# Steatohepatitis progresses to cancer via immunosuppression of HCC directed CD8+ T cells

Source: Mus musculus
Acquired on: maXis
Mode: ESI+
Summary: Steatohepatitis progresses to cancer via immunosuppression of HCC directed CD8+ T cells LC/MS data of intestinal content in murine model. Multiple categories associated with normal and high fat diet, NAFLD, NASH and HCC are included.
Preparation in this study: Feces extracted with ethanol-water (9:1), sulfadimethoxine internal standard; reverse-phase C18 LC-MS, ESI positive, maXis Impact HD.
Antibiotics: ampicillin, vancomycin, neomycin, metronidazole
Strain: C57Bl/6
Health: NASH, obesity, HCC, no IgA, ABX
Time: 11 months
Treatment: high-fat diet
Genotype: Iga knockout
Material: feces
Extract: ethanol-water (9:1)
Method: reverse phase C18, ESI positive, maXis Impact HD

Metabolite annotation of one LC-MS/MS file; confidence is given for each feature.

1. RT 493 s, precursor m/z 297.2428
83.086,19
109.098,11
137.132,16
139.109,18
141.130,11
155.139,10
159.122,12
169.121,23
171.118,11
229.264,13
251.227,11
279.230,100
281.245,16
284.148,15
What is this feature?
The ion is C18H33O3+.
Peak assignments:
- 83.086 C6H11+
- 137.132 C10H17+
- 169.121 C10H17O2+
- 279.230 C18H31O2+

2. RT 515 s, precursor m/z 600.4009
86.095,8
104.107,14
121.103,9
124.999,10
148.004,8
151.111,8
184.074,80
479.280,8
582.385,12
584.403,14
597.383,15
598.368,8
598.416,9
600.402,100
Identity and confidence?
Fragments are those of a lysophosphatidylcholine. Mass fits LPC 24:4, C32H58NO7P, as [M+H]+.
Peak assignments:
- 86.095 C5H12N+
- 104.107 C5H14NO+
- 121.103 C9H13+
- 124.999 C2H6O4P+
- 151.111 C10H15O+
- 600.402 precursor

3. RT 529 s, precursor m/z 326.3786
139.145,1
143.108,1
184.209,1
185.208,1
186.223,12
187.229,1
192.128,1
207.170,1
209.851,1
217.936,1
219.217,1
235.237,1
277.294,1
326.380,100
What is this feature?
[M]+ of C22H48N: Didecyl-dimethylammonium, CCCCCCCCCC[N+](C)(C)CCCCCCCCCC, or an isomer much like it. Likely class: Organonitrogen compounds.
Candidates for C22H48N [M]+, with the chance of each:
- Didecyl-dimethylammonium, CCCCCCCCCC[N+](C)(C)CCCCCCCCCC (43%)
- something else (57%)
Peak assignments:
- 186.223 C12H28N+
- 326.380 precursor

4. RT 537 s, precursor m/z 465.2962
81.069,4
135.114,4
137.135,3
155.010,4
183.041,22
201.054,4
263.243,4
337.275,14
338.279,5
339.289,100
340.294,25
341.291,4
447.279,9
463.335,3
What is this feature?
Ion C23H46O7P+, likely [M+H]+ of C23H45O7P; structure open. Likely class: Glycerophospholipids.
Candidates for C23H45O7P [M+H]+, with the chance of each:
- CCCCCCCCC=CCCCCCCCC(=O)OCC(O)COP(=O)(O)OCC (48%)
- CCCCCCCCC=CCCCCCCCC(=O)OCC(O)COP(=O)(OC)OC (19%)
- something else (33%)
Peak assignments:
- 155.010 C3H8O5P+
- 183.041 C5H12O5P+
- 337.275 C21H37O3+
- 339.289 C21H39O3+

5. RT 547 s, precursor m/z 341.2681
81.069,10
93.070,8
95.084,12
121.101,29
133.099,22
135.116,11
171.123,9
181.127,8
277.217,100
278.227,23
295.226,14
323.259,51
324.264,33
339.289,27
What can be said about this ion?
Ion C20H37O4+, likely [M+H]+ of C20H36O4; structure open.
Peak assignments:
- 81.069 C6H9+
- 93.070 C7H9+
- 95.084 C7H11+
- 121.101 C9H13+
- 135.116 C10H15+
- 277.217 C18H29O2+
- 295.226 C18H31O3+
- 323.259 C20H35O3+

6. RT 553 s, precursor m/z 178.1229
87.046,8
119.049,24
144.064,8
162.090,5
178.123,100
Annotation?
The ion is C11H16NO+.
Peak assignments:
- 119.049 C8H7O+
- 178.123 precursor

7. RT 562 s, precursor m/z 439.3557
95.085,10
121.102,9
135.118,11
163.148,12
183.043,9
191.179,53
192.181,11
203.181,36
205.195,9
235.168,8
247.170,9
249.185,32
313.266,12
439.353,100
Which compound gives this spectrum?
The ion is C30H47O2+. Likely class: Prenol lipids.
Peak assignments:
- 95.085 C7H11+
- 121.102 C9H13+
- 135.118 C10H15+
- 163.148 C12H19+
- 191.179 C14H23+
- 203.181 C15H23+
- 205.195 C15H25+
- 235.168 C15H23O2+
- 247.170 C16H23O2+
- 249.185 C16H25O2+
- 439.353 precursor

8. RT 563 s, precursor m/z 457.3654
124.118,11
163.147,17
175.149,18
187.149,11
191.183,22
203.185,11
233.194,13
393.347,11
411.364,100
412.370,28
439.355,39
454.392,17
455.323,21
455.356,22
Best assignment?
The ion is C30H49O3+.
Peak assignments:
- 175.149 C13H19+
- 187.149 C14H19+
- 411.364 C29H47O+
- 439.355 C30H47O2+

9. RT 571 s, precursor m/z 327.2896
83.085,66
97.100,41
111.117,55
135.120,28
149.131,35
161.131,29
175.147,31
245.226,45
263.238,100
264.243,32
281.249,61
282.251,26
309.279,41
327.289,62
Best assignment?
The ion is C20H39O3+. Likely class: Fatty Acyls.
Peak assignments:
- 83.085 C6H11+
- 111.117 C8H15+
- 149.131 C11H17+
- 175.147 C13H19+
- 245.226 C18H29+
- 263.238 C18H31O+
- 281.249 C18H33O2+
- 309.279 C20H37O2+
- 327.289 precursor

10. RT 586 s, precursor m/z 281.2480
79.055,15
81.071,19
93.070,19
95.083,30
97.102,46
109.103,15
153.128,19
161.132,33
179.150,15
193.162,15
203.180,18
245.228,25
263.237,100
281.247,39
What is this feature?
The ion is C18H33O2+.
Peak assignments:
- 79.055 C6H7+
- 81.071 C6H9+
- 93.070 C7H9+
- 97.102 C7H13+
- 153.128 C10H17O+
- 203.180 C15H23+
- 245.228 C18H29+
- 263.237 C18H31O+
- 281.247 precursor

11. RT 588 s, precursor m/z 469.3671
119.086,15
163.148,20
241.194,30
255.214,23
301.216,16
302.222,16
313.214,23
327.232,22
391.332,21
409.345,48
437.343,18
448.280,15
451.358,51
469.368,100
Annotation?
The ion is C31H49O3+.
Peak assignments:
- 119.086 C9H11+
- 163.148 C12H19+
- 241.194 C18H25+
- 301.216 C20H29O2+
- 313.214 C21H29O2+
- 327.232 C22H31O2+
- 409.345 C29H45O+
- 437.343 C30H45O2+
- 451.358 C31H47O2+
- 469.368 precursor

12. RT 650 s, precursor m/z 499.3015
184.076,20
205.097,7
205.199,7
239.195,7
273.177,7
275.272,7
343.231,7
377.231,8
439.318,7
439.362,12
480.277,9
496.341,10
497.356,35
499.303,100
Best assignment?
No confident match or formula.

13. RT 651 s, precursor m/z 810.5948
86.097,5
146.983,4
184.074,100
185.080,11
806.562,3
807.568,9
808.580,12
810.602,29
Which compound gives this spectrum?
Ion C46H85NO8P+, likely [M+H]+ of C46H84NO8P; structure open. Likely class: Glycerophospholipids.
Peak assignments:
- 86.097 C5H12N+
- 184.074 C5H15NO4P+
- 810.602 precursor

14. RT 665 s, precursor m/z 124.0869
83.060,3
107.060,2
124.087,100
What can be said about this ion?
The ion is C6H10N3+.
Peak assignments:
- 83.060 C4H7N2+
- 107.060 C6H7N2+
- 124.087 precursor

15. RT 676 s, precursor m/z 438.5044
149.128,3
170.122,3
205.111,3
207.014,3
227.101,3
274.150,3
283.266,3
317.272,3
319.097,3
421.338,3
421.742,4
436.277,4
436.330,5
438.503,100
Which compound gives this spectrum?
No annotation.

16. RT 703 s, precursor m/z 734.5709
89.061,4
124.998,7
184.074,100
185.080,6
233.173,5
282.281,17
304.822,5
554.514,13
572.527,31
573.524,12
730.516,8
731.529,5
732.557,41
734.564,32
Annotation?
Level 3: PC 32:0 | C40H80NO8P | [M+H]+.
Peak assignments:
- 184.074 C5H15NO4P+
- 185.080 C9H13O4+
- 233.173 C12H25O4+
- 282.281 C18H36NO+
- 554.514 C34H68NO4+
- 572.527 C34H70NO5+
- 573.524 C38H69O3+
- 734.564 precursor

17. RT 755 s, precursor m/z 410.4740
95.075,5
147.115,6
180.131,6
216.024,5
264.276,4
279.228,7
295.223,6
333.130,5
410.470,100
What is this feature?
Not annotated.

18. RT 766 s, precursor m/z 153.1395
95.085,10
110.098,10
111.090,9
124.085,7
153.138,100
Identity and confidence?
The ion is C9H17N2+.
Peak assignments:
- 95.085 C7H11+
- 110.098 C7H12N+
- 153.138 precursor

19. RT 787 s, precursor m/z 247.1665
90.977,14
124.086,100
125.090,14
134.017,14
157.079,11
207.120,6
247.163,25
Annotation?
The ion is C12H19N6+.
Peak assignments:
- 124.086 C6H10N3+

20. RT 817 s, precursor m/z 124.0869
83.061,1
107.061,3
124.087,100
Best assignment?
The ion is C6H10N3+. Likely class: Diazines.
Peak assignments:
- 83.061 C4H7N2+
- 107.061 C6H7N2+
- 124.087 precursor
